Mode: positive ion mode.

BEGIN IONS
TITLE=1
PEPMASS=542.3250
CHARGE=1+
542.3223 100 C28H49NO7P+ (precursor)
518.3204 98
184.0721 76 C5H15NO4P+
473.2614 19 C24H42O7P+
502.3113 19
304.2974 16 C21H38N+
515.3076 10
500.3102 7 C26H47NO6P+
263.1278 5 C15H19O4+
423.1573 5
524.3135 5 C28H47NO6P+
457.2536 5
104.1077 5 C5H14NO+
442.2539 4
501.2169 4
124.9996 3
430.2584 3
415.2145 3
END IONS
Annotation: LPC 20:5, C28H48NO7P, [M+H]+; lysophosphatidylcholine by its class-specific fragments. Observed at 1.0 min.

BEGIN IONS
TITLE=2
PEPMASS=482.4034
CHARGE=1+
482.4037 100 C25H56NO7+ (precursor)
283.1747 74 C12H27O7+
326.3778 46 C22H48N+
465.3773 19 C25H53O7+
133.0855 17
177.1114 8
89.0606 6
377.0901 5
239.1482 2
195.1215 2
END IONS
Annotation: The ion is C25H56NO7+. Observed at 2.2 min.

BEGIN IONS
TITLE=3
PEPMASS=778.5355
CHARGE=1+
754.5345 100
778.5348 97 C44H77NO8P+ (precursor)
711.5374 70
184.0727 52 C5H15NO4P+
652.4644 25 C37H67NO6P+
701.5579 22
528.4717 15
704.5201 14
END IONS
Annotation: phosphatidylcholine; PC 36:6; C44H76NO8P; [M+H]+. Observed at 5.6 min.

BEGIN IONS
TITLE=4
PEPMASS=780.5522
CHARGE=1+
780.5499 100 C44H79NO8P+ (precursor)
184.0727 23 C5H15NO4P+
778.5328 21
754.5341 12 C42H77NO8P+
711.5368 9
701.5532 3
652.4636 3 C37H67NO6P+
704.5197 2 C38H75NO8P+
528.4717 1
END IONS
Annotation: Fragments are those of a phosphatidylcholine. Mass fits PC 36:5, C44H78NO8P, as [M+H]+. Sum composition; the individual chains are not resolved. Observed at 5.6 min.

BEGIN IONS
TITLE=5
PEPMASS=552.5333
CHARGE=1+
534.5191 100 C35H68NO2+
264.2664 97 C18H34N+
552.5308 25 C35H70NO3+ (precursor)
282.2777 21 C18H36NO+
516.5102 19 C35H66NO+
252.2672 13 C17H34N+
504.5097 6 C34H66NO+
END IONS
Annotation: Level 3: Cer 18:1;O2/17:0 | C35H69NO3 | [M+H]+. Observed at 7.2 min.

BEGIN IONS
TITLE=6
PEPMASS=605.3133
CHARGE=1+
605.3112 100 C33H51O6P2+ (precursor)
279.1139 18
335.1763 13 C19H28O3P+
271.2046 6 C19H27O+
223.0509 5 C11H12O3P+
549.2500 3
297.1239 2
215.1418 2 C15H19O+
493.1871 2
343.0844 2
241.0611 1
361.0947 1
243.1732 1 C17H23O+
213.1625 1 C16H21+
603.3774 1
159.0790 1 C11H11O+
437.1250 1
147.1157 1
417.1573 1
399.1461 1
305.0323 1
353.1866 1
END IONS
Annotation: [M+H]+, C33H50O6P2, P1(Oc2ccc(C(C)(C)C)cc2C(C)(C)C)OCC2(CO1)COP(Oc1ccc(C(C)(C)C)cc1C(C)(C)C)OC2, Bis (2,4-di-tert-butylphenyl) pentaerythritol diphosphite [level 2]. Observed at 7.3 min.

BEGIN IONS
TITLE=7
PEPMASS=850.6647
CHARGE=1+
850.6642 100 C50H93NO7P+ (precursor)
827.6911 33
184.0726 19 C5H15NO4P+
823.6603 10 C49H92O7P+
764.5872 2 C45H83NO6P+
640.5934 1
END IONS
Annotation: Lipid: PC O-42:5 (C50H92NO7P, [M+H]+). Only the total of carbons and double bonds is known. Observed at 8.3 min.

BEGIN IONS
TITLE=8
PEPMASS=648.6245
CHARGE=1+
630.6153 100 C42H80NO2+
644.5922 59
264.2676 43 C18H34N+
648.6253 26 C42H82NO3+ (precursor)
605.5450 24
619.5200 10
612.6042 8 C42H78NO+
341.3036 7 C21H41O3+
282.2776 6 C18H36NO+
339.2882 6 C21H39O3+
429.3711 5
640.5847 5
252.2667 4
END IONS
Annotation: Fragments are those of a ceramide. Mass fits Cer 18:1;O2/24:1, C42H81NO3, as [M+H]+. Observed at 8.5 min.

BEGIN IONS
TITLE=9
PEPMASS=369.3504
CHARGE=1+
369.3533 100 C27H45+ (precursor)
147.1170 32 C11H15+
119.0845 28 C9H11+
161.1400 23
135.1183 22
123.1172 21 C9H15+
163.1599 14
133.0996 14 C10H13+
189.1671 12
175.1451 11
149.1309 10 C11H17+
95.0866 8
163.1464 8 C12H19+
161.1332 8
121.0981 5
67.0573 3
67.0723 3
121.1090 2
END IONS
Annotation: The ion is C27H45+. Observed at 8.6 min.

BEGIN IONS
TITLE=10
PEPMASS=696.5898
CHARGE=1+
369.3503 100 C27H45+
658.6057 14
579.5313 14 C37H71O4+
696.5870 11 C45H78NO4+ (precursor)
293.2095 10 C18H29O3+
679.5615 10 C45H75O4+
311.2206 10 C18H31O4+
END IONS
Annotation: Likely formula C45H74O4 ([M+NH4]+, ion C45H78NO4+). Observed at 8.8 min.

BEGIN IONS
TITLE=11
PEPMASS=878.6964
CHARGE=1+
878.6938 100 C52H97NO7P+ (precursor)
854.6915 20
829.7070 18
184.0722 15 C5H15NO4P+
760.5757 3 C46H81O6P+•
782.5571 3
758.5616 2
672.6201 1
605.4706 1 C37H66O4P+
632.6259 1
END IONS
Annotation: [M+H]+ of PC O-44:5, C52H96NO7P (rule-based lipid annotation). Observed at 8.9 min.

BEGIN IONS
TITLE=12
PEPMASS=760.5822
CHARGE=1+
760.5794 100 C42H83NO8P+ (precursor)
184.0727 26 C5H15NO4P+
750.6688 25
685.5455 23
737.6110 20
701.5379 17
369.3498 9 C27H45+
696.5858 8
750.5568 5
709.3740 5
647.4531 4
646.6425 3
737.7454 2
750.6115 1
333.2008 1
463.3735 1 C29H51O4+
579.5270 1
370.3586 1
750.4080 1
581.5416 1
185.0754 1
END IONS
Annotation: phosphatidylcholine; PC 34:1; C42H82NO8P; [M+H]+. Observed at 9.1 min.

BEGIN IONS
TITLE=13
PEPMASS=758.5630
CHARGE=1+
758.5663 100 C42H81NO8P+ (precursor)
184.0722 28 C5H15NO4P+
738.6559 21
369.3501 6 C27H45+
465.3918 6 C29H53O4+
439.3764 4 C27H51O4+
493.4217 3 C31H57O4+
549.4857 3 C35H65O4+
521.4552 3 C33H61O4+
467.4064 3 C29H55O4+
656.5918 2
523.4688 2 C33H63O4+
577.5155 2 C37H69O4+
551.5004 2 C35H67O4+
436.3406 1 C26H46NO4+
495.4369 1 C31H59O4+
END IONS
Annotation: PC 34:2, C42H80NO8P, [M+H]+; phosphatidylcholine by its class-specific fragments. Observed at 9.6 min.

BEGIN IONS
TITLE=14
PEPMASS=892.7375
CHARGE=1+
892.7321 100 C57H98NO6+ (precursor)
597.4838 23 C39H65O4+
595.4679 12 C39H63O4+
875.7065 11 C57H95O6+
599.4992 5 C39H67O4+
866.7175 5 C55H96NO6+
881.7220 5
619.5242 2 C39H71O5+
571.4677 1 C37H63O4+
593.5073 1
573.4832 1 C37H65O4+
577.5136 1 C37H69O4+
857.6978 1 C57H93O5+
261.2195 1 C18H29O+
337.2715 1 C21H37O3+
889.8686 1
621.4830 1
END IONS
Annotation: The ion is C57H98NO6+. Class: Glycerolipids. Observed at 9.7 min.

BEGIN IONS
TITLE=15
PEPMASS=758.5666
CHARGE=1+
758.5645 100 C42H81NO8P+ (precursor)
184.0723 37 C5H15NO4P+
478.3848 29
125.0005 1
END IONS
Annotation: [M+H]+ of PC 34:2, C42H80NO8P (rule-based lipid annotation). Sum composition; the individual chains are not resolved. Observed at 9.9 min.

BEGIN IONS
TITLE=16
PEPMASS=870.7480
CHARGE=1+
870.7437 100 C55H100NO6+ (precursor)
573.4823 58 C37H65O4+
599.4981 38 C39H67O4+
853.7209 25 C55H97O6+
868.7316 15
575.4984 15 C37H67O4+
597.4830 9 C39H65O4+
571.4678 8 C37H63O4+
601.5125 3
549.4828 2 C35H65O4+
835.7100 2
851.7046 2
547.4672 2
867.9547 2
END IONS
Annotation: Level 4: C55H100NO6+. Observed at 10.0 min.

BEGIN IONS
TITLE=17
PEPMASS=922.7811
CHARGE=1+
922.7777 100 C59H104NO6+ (precursor)
601.5162 23 C39H69O4+
575.5009 20 C37H67O4+
905.7545 16 C59H101O6+
625.5160 14 C41H69O4+
877.7186 12
623.5007 12 C41H67O4+
603.5312 9 C39H71O4+
649.5161 9 C43H69O4+
577.5155 4 C37H69O4+
599.5005 4 C39H67O4+
313.2568 2
627.5309 2 C41H71O4+
339.2881 2 C21H39O3+
919.8182 2
337.2722 2 C21H37O3+
287.2360 2 C20H31O+
621.4838 2 C41H65O4+
887.7405 1 C59H99O5+
651.5302 1 C43H71O4+
269.2248 1 C20H29+
203.1785 1
573.4844 1
END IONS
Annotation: The ion is C59H104NO6+. Observed at 10.3 min.

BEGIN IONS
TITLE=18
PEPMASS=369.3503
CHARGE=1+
369.3496 100 C27H45+ (precursor)
161.1320 13 C12H17+
147.1165 13 C11H15+
135.1165 7 C10H15+
175.1471 6 C13H19+
149.1319 4 C11H17+
215.1781 4 C16H23+
133.1008 4 C10H13+
243.2093 4 C18H27+
95.0863 3 C7H11+
109.1014 3 C8H13+
259.2406 3 C19H31+
81.0711 3
119.0854 3 C9H11+
189.1627 3 C14H21+
257.2253 3 C19H29+
287.2711 3 C21H35+
203.1783 3 C15H23+
121.1009 3 C9H13+
233.2245 3 C17H29+
201.1626 2 C15H21+
123.1160 2 C9H15+
273.2558 2 C20H33+
229.1937 2 C17H25+
163.1470 2 C12H19+
219.2088 2 C16H27+
105.0701 2 C8H9+
107.0859 2 C8H11+
END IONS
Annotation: The ion is C27H45+. Observed at 10.8 min.

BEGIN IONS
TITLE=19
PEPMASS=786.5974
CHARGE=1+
786.5955 100 C44H85NO8P+ (precursor)
184.0723 30 C5H15NO4P+
413.2642 29 C19H42O7P+
431.3761 22
391.2818 4 C24H39O4+
166.0934 2
165.0900 2 C10H13O2+
301.1382 1 C11H26O7P+
END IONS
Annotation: PC 36:2, C44H84NO8P, [M+H]+; phosphatidylcholine by its class-specific fragments. Observed at 11.4 min.

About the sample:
Species: Homo sapiens
Run details: material: plasma
Study: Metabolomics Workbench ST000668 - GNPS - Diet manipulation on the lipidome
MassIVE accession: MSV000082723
